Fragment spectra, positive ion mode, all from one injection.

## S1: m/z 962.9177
549.490:20 C35H65O4+; 577.520:126 C37H69O4+; 605.551:38 C39H73O4+; 661.615:50 C43H81O4+; 663.629:186 C43H83O4+; 689.644:145 C45H85O4+; 691.660:22 C45H87O4+; 717.677:14 C47H89O4+; 927.794:20; 945.802:13; 962.907:999 precursor
Annotation: [M+NH4]+ of TG 58:1, C61H116O6 (rule-based lipid annotation). Eluted at 11.5 min.

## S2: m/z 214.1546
70.064:25; 77.043:32; 84.045:38 C4H6NO+; 84.083:48; 85.041:180 C3H5N2O+; 101.111:32; 113.036:328 C4H5N2O2+; 113.949:28; 127.087:312 C6H11N2O+; 131.081:37 C5H11N2O2+; 154.972:34; 155.081:264 C7H11N2O2+; 172.113:54; 172.141:44; 172.989:122; 197.091:39; 197.128:737 C10H17N2O2+; 197.161:64; 214.156:999 precursor
Annotation: Ion formula probably C10H20N3O2+. Eluted at 18.3 min.

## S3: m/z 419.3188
57.073:44; 71.088:113; 85.103:69; 88.114:118; 89.117:34; 100.112:43; 127.150:48 C9H19+; 149.024:775 C8H5O3+; 167.034:46 C8H7O4+; 275.165:109 C17H23O3+; 293.172:83; 314.962:73; 320.169:33; 336.146:27; 336.212:31; 340.939:55; 358.950:117; 359.033:71; 359.198:28; 384.328:66; 402.351:45; 419.318:999 precursor
Annotation: The ion is C26H43O4+. Likely class: Benzene and substituted derivatives. Eluted at 13.3 min.
Candidates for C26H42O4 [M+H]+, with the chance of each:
  8% Diisononyl phthalate, CC(C)CCCCCCOC(=O)c1ccccc1C(=O)OCCCCCCC(C)C
  7% bis(4,6-dimethylheptyl) benzene-1,2-dicarboxylate, CC(C)CC(C)CCCOC(=O)c1ccccc1C(=O)OCCCC(C)CC(C)C
  6% bis(3,4,5-trimethylhexyl) benzene-1,2-dicarboxylate, CC(C)C(C)C(C)CCOC(=O)c1ccccc1C(=O)OCCC(C)C(C)C(C)C
  79% something else

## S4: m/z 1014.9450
601.518:147 C39H69O4+; 603.536:8 C39H71O4+; 629.550:8 C41H73O4+; 691.660:6 C45H87O4+; 713.648:9 C47H85O4+; 715.660:154 C47H87O4+; 717.675:145 C47H89O4+; 741.672:5; 997.917:28 C65H121O6+; 1014.940:999 precursor
Annotation: Lipid: TG 62:3 (C65H120O6, [M+NH4]+). Eluted at 11.6 min.

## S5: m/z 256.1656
59.063:46; 84.082:98 C5H10N+; 85.040:65 C3H5N2O+; 88.079:36; 89.060:46; 100.112:126 C6H14N+; 102.093:44 C5H12NO+; 105.034:214 C7H5O+; 127.048:40; 127.057:43; 127.087:290 C6H11N2O+; 133.085:57; 136.920:31; 155.050:38; 163.076:581 C10H11O2+; 170.077:40; 171.108:50; 197.090:108; 197.135:55; 214.155:209 C10H20N3O2+; 239.139:999 C12H19N2O3+; 256.166:528 precursor
Annotation: Ion formula probably C12H22N3O3+. Eluted at 17.9 min.

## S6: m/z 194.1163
58.067:30; 77.040:43 C6H5+; 107.050:202 C7H7O+; 135.044:518 C8H7O2+; 194.118:999 precursor
Annotation: The ion is C11H16NO2+. Eluted at 17.8 min.

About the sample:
Organism: Homo sapiens
Sample: treatment: peak exercise; method: reversed-phase LC-MS, positive mode, QTOF; material: plasma; clinical group: healthy control
Dataset: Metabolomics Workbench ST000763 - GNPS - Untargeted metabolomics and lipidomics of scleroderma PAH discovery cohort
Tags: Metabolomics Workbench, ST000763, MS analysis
